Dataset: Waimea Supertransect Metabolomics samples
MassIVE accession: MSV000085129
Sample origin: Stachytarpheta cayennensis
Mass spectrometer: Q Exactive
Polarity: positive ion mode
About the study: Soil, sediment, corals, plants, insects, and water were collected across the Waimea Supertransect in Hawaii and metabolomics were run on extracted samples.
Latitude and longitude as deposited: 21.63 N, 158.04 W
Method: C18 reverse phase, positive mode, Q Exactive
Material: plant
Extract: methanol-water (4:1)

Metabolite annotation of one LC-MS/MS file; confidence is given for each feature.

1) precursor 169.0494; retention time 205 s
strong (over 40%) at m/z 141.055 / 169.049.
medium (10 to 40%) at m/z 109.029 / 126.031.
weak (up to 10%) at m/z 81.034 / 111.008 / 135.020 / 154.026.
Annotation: C8H9O4+; most likely C8H8O4 as [M+H]+. No structure assigned. (p = 0.84).
Assigned peaks: m/z 81.034 C5H5O+; m/z 109.029 C6H5O2+; m/z 111.008 C5H3O3+; m/z 126.031 C6H6O3+•; m/z 141.055 C7H9O3+; m/z 169.049 precursor
Ranked candidates for C8H8O4 [M+H]+: 2,6-Dimethoxyquinone, COC1=CC(=O)C=C(OC)C1=O, p=0.30; 2,5-Dimethoxy-1,4-benzoquinone, COC1=CC(=O)C(OC)=CC1=O, p=0.17; 4,5-dimethoxycyclohexa-3,5-diene-1,2-dione, COC1=CC(=O)C(=O)C=C1OC, p=0.09; 3,5-dimethoxycyclohexa-3,5-diene-1,2-dione, COC1=CC(=O)C(=O)C(OC)=C1, p=0.05; something else, p=0.39

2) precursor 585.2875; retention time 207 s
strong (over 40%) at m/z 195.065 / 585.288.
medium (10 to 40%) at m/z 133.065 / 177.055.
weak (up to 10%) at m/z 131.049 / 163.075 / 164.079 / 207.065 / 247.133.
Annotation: C27H46NaO12+; most likely C27H46O12 as [M+Na]+. No structure assigned. Another ion of the same compound would help confirm this. (p = 0.92).
Assigned peaks: m/z 131.049 C9H7O+; m/z 133.065 C9H9O+; m/z 163.075 C10H11O2+; m/z 177.055 C10H9O3+; m/z 195.065 C10H11O4+; m/z 247.133 C15H19O3+; m/z 585.288 precursor

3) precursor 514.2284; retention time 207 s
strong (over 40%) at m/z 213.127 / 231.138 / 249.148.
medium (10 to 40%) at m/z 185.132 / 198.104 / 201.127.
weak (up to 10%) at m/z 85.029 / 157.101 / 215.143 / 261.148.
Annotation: C24H36NO11+; most likely C24H32O11 as [M+NH4]+. No structure assigned. (p = 0.98).
Assigned peaks: m/z 85.029 C4H5O2+; m/z 157.101 C12H13+; m/z 185.132 C14H17+; m/z 198.104 C14H14O+•; m/z 201.127 C14H17O+; m/z 213.127 C15H17O+; m/z 215.143 C15H19O+; m/z 231.138 C15H19O2+; m/z 249.148 C15H21O3+; m/z 261.148 C16H21O3+

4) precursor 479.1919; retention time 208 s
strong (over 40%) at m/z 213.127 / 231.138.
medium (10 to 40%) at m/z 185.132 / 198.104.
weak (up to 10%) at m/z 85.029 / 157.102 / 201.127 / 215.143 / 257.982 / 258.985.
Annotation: Ion formula C24H31O10+; adduct and structure open. (p = 0.91).
Assigned peaks: m/z 85.029 C4H5O2+; m/z 157.102 C12H13+; m/z 185.132 C14H17+; m/z 198.104 C14H14O+•; m/z 201.127 C14H17O+; m/z 213.127 C15H17O+; m/z 215.143 C15H19O+; m/z 231.138 C15H19O2+

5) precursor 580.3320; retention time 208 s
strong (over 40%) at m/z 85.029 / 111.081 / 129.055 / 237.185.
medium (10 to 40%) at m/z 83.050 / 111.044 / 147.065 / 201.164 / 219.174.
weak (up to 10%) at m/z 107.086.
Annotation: C27H50NO12+; most likely C27H46O12 as [M+NH4]+. No structure assigned. (p = 0.99).
Assigned peaks: m/z 83.050 C5H7O+; m/z 85.029 C4H5O2+; m/z 107.086 C8H11+; m/z 111.044 C6H7O2+; m/z 111.081 C7H11O+; m/z 129.055 C6H9O3+; m/z 147.065 C6H11O4+; m/z 201.164 C15H21+; m/z 219.174 C15H23O+; m/z 237.185 C15H25O2+

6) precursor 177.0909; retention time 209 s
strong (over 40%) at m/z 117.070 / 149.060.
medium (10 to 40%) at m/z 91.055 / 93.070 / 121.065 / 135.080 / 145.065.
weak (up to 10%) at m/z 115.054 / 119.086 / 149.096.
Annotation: Ion formula C11H13O2+; adduct and structure open. (p = 1.00).
Assigned peaks: m/z 91.055 C7H7+; m/z 93.070 C7H9+; m/z 115.054 C9H7+; m/z 117.070 C9H9+; m/z 119.086 C9H11+; m/z 121.065 C8H9O+; m/z 135.080 C9H11O+; m/z 145.065 C10H9O+; m/z 149.060 C9H9O2+; m/z 149.096 C10H13O+

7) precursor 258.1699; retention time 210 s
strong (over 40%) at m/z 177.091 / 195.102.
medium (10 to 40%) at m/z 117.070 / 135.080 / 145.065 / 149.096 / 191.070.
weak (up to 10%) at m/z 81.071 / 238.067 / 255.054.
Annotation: C13H24NO4+; most likely C13H20O4 as [M+NH4]+. No structure assigned. (p = 0.92).
Assigned peaks: m/z 81.071 C6H9+; m/z 117.070 C9H9+; m/z 135.080 C9H11O+; m/z 145.065 C10H9O+; m/z 149.096 C10H13O+; m/z 177.091 C11H13O2+; m/z 195.102 C11H15O3+

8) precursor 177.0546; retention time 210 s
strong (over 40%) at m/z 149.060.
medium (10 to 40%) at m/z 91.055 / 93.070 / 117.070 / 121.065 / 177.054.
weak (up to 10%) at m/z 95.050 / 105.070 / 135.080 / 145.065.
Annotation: Ion formula C10H9O3+; adduct and structure open. (p = 1.00).
Assigned peaks: m/z 91.055 C7H7+; m/z 93.070 C7H9+; m/z 95.050 C6H7O+; m/z 105.070 C8H9+; m/z 121.065 C8H9O+; m/z 149.060 C9H9O2+; m/z 177.054 precursor

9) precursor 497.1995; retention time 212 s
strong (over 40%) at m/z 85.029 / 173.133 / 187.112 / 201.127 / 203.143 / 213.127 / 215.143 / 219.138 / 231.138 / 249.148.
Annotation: Ion formula C24H33O11+; adduct and structure open. (p = 0.92).
Assigned peaks: m/z 85.029 C4H5O2+; m/z 173.133 C13H17+; m/z 187.112 C13H15O+; m/z 201.127 C14H17O+; m/z 203.143 C14H19O+; m/z 213.127 C15H17O+; m/z 215.143 C15H19O+; m/z 219.138 C14H19O2+; m/z 231.138 C15H19O2+; m/z 249.148 C15H21O3+

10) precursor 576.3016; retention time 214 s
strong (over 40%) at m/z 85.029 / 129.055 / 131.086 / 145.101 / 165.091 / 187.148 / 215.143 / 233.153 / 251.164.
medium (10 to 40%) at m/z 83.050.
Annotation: C27H46NO12+; most likely C27H42O12 as [M+NH4]+. No structure assigned. (p = 0.98).
Assigned peaks: m/z 83.050 C5H7O+; m/z 85.029 C4H5O2+; m/z 129.055 C6H9O3+; m/z 131.086 C10H11+; m/z 145.101 C11H13+; m/z 165.091 C10H13O2+; m/z 187.148 C14H19+; m/z 215.143 C15H19O+; m/z 233.153 C15H21O2+; m/z 251.164 C15H23O3+

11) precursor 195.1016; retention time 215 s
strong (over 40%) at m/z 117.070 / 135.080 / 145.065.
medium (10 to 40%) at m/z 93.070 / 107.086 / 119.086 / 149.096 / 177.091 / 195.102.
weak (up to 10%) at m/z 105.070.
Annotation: Ion formula C11H15O3+; adduct and structure open. (p = 1.00).
Assigned peaks: m/z 93.070 C7H9+; m/z 105.070 C8H9+; m/z 107.086 C8H11+; m/z 117.070 C9H9+; m/z 119.086 C9H11+; m/z 135.080 C9H11O+; m/z 145.065 C10H9O+; m/z 149.096 C10H13O+; m/z 177.091 C11H13O2+; m/z 195.102 precursor

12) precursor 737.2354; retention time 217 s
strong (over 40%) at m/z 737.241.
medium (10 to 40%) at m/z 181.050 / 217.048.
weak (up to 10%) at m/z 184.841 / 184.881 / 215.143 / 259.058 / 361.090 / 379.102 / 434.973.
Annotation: Unknown.

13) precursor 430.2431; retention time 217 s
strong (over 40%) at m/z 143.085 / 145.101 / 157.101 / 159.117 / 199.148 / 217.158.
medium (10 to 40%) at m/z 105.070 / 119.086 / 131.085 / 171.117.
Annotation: C21H36NO8+; most likely C21H32O8 as [M+NH4]+. No structure assigned. Class: Prenol lipids. (p = 0.99).
Assigned peaks: m/z 105.070 C8H9+; m/z 119.086 C9H11+; m/z 131.085 C10H11+; m/z 143.085 C11H11+; m/z 145.101 C11H13+; m/z 157.101 C12H13+; m/z 159.117 C12H15+; m/z 171.117 C13H15+; m/z 199.148 C15H19+; m/z 217.158 C15H21O+

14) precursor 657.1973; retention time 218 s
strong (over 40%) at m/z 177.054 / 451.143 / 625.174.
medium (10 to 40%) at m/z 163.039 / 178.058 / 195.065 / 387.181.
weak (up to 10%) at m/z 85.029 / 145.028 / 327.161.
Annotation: Not annotated.

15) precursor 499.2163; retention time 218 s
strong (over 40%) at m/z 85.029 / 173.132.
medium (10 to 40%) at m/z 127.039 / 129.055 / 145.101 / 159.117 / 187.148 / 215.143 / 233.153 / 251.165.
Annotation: C24H35O11+; most likely C24H34O11 as [M+H]+. No structure assigned. (p = 0.91).
Assigned peaks: m/z 85.029 C4H5O2+; m/z 127.039 C6H7O3+; m/z 129.055 C6H9O3+; m/z 145.101 C11H13+; m/z 159.117 C12H15+; m/z 173.132 C13H17+; m/z 187.148 C14H19+; m/z 215.143 C15H19O+; m/z 233.153 C15H21O2+; m/z 251.165 C15H23O3+

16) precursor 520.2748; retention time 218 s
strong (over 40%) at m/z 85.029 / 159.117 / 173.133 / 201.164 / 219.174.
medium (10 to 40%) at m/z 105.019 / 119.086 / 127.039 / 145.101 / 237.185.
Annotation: C24H42NO11+; most likely C24H38O11 as [M+NH4]+. No structure assigned. (p = 0.98).
Assigned peaks: m/z 85.029 C4H5O2+; m/z 105.019 C3H5O4+; m/z 119.086 C9H11+; m/z 127.039 C6H7O3+; m/z 145.101 C11H13+; m/z 159.117 C12H15+; m/z 173.133 C13H17+; m/z 201.164 C15H21+; m/z 219.174 C15H23O+; m/z 237.185 C15H25O2+

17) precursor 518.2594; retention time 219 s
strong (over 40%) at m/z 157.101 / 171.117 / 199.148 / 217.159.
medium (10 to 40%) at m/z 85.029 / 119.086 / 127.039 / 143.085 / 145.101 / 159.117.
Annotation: C24H40NO11+; most likely C24H36O11 as [M+NH4]+. No structure assigned. (p = 0.97).
Assigned peaks: m/z 85.029 C4H5O2+; m/z 119.086 C9H11+; m/z 127.039 C6H7O3+; m/z 143.085 C11H11+; m/z 145.101 C11H13+; m/z 157.101 C12H13+; m/z 159.117 C12H15+; m/z 171.117 C13H15+; m/z 199.148 C15H19+; m/z 217.159 C15H21O+

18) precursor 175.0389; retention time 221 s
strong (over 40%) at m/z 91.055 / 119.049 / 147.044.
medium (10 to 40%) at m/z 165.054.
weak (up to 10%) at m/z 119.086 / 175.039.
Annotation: Ion formula C10H7O3+; adduct and structure open. (p = 1.00).
Assigned peaks: m/z 91.055 C7H7+; m/z 119.049 C8H7O+; m/z 147.044 C9H7O2+; m/z 175.039 precursor

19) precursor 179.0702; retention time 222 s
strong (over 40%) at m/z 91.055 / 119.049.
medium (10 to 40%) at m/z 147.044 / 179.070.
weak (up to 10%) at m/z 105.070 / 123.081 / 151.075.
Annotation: Ion formula C10H11O3+; adduct and structure open. (p = 1.00).
Assigned peaks: m/z 91.055 C7H7+; m/z 119.049 C8H7O+; m/z 123.081 C8H11O+; m/z 147.044 C9H7O2+; m/z 151.075 C9H11O2+; m/z 179.070 precursor

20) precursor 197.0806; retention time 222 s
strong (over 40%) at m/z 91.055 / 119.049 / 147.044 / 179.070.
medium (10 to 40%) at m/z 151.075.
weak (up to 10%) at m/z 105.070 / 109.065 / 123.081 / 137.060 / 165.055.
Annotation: C10H13O4+; most likely C10H12O4 as [M+H]+. No structure assigned. (p = 0.79).
Assigned peaks: m/z 91.055 C7H7+; m/z 105.070 C8H9+; m/z 109.065 C7H9O+; m/z 119.049 C8H7O+; m/z 123.081 C8H11O+; m/z 137.060 C8H9O2+; m/z 147.044 C9H7O2+; m/z 151.075 C9H11O2+; m/z 165.055 C9H9O3+; m/z 179.070 C10H11O3+

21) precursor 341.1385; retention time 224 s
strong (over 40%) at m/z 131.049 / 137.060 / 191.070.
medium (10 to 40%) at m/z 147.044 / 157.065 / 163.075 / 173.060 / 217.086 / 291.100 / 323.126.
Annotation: Ion formula C20H21O5+; adduct and structure open. (p = 1.00).
Assigned peaks: m/z 131.049 C9H7O+; m/z 137.060 C8H9O2+; m/z 147.044 C9H7O2+; m/z 157.065 C11H9O+; m/z 163.075 C10H11O2+; m/z 173.060 C11H9O2+; m/z 191.070 C11H11O3+; m/z 217.086 C13H13O3+

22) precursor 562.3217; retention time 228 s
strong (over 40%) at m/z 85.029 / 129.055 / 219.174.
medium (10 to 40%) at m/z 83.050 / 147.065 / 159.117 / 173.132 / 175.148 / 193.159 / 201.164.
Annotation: C27H48NO11+; most likely C27H44O11 as [M+NH4]+. No structure assigned. (p = 0.99).
Assigned peaks: m/z 83.050 C5H7O+; m/z 85.029 C4H5O2+; m/z 129.055 C6H9O3+; m/z 147.065 C6H11O4+; m/z 159.117 C12H15+; m/z 173.132 C13H17+; m/z 175.148 C13H19+; m/z 193.159 C13H21O+; m/z 201.164 C15H21+; m/z 219.174 C15H23O+

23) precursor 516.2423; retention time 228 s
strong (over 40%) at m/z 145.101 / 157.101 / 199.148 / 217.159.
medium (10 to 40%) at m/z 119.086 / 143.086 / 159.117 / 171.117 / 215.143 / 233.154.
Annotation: C24H38NO11+; most likely C24H34O11 as [M+NH4]+. No structure assigned. Class: Prenol lipids. (p = 0.99).
Assigned peaks: m/z 119.086 C9H11+; m/z 143.086 C11H11+; m/z 145.101 C11H13+; m/z 157.101 C12H13+; m/z 159.117 C12H15+; m/z 171.117 C13H15+; m/z 199.148 C15H19+; m/z 215.143 C15H19O+; m/z 217.159 C15H21O+; m/z 233.154 C15H21O2+

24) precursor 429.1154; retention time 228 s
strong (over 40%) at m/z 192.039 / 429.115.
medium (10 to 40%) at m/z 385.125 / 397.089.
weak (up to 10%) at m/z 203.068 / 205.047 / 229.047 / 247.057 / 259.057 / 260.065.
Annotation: C20H22NaO9+; most likely C20H22O9 as [M+Na]+. No structure assigned. (p = 0.94).
Assigned peaks: m/z 192.039 C8H9NaO4+•; m/z 203.068 C10H12NaO3+; m/z 205.047 C9H10NaO4+; m/z 229.047 C11H10NaO4+; m/z 385.125 C19H22NaO7+; m/z 397.089 C19H18NaO8+; m/z 429.115 precursor

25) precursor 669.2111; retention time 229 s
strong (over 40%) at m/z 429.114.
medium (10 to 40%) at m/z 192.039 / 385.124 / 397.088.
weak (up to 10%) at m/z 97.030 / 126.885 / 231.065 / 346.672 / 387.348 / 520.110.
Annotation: Unassigned.

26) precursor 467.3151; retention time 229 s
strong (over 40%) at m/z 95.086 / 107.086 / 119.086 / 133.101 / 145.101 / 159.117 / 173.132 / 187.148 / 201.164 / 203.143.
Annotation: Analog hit: Asiatic Acid | CC1CCC2(C(=O)O)CCC3(C)C(=CCC4C5(C)CC(O)C(O)C(C)(CO)C5CCC43C)C2C1C | [M+H-H2O]+ | delta -4.0313 | -H4. Ion formula C30H43O4+. The scaffold is a hypothesis.
Assigned peaks: m/z 95.086 C7H11+; m/z 107.086 C8H11+; m/z 119.086 C9H11+; m/z 133.101 C10H13+; m/z 145.101 C11H13+; m/z 159.117 C12H15+; m/z 173.132 C13H17+; m/z 187.148 C14H19+; m/z 201.164 C15H21+

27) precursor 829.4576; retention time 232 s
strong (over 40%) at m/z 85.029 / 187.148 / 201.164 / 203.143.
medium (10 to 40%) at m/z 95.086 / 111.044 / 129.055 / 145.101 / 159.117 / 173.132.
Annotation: C42H69O16+; most likely C42H68O16 as [M+H]+. No structure assigned. Class: Prenol lipids. (p = 0.99).
Assigned peaks: m/z 85.029 C4H5O2+; m/z 95.086 C7H11+; m/z 111.044 C6H7O2+; m/z 129.055 C6H9O3+; m/z 145.101 C11H13+; m/z 159.117 C12H15+; m/z 173.132 C13H17+; m/z 187.148 C14H19+; m/z 201.164 C15H21+; m/z 203.143 C14H19O+

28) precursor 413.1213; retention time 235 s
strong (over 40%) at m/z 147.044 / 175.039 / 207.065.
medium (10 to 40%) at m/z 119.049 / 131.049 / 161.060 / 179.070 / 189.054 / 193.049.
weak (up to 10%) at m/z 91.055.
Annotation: Ion formula C22H21O8+; adduct and structure open. (p = 0.98).
Assigned peaks: m/z 91.055 C7H7+; m/z 119.049 C8H7O+; m/z 131.049 C9H7O+; m/z 147.044 C9H7O2+; m/z 161.060 C10H9O2+; m/z 175.039 C10H7O3+; m/z 179.070 C10H11O3+; m/z 189.054 C11H9O3+; m/z 193.049 C10H9O4+; m/z 207.065 C11H11O4+

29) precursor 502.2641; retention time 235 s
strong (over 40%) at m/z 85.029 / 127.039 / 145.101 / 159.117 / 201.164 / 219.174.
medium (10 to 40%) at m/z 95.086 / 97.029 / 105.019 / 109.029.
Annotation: C24H40NO10+; most likely C24H36O10 as [M+NH4]+. No structure assigned. Class: Prenol lipids. (p = 0.99).
Assigned peaks: m/z 85.029 C4H5O2+; m/z 95.086 C7H11+; m/z 97.029 C5H5O2+; m/z 105.019 C3H5O4+; m/z 109.029 C6H5O2+; m/z 127.039 C6H7O3+; m/z 145.101 C11H13+; m/z 159.117 C12H15+; m/z 201.164 C15H21+; m/z 219.174 C15H23O+

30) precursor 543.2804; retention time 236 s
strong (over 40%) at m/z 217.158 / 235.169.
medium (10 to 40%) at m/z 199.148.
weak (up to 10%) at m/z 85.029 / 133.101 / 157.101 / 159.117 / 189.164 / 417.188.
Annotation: Ion formula C27H43O11+; adduct and structure open. Class: Prenol lipids. (p = 1.00).
Assigned peaks: m/z 157.101 C12H13+; m/z 159.117 C12H15+; m/z 199.148 C15H19+; m/z 217.158 C15H21O+; m/z 235.169 C15H23O2+
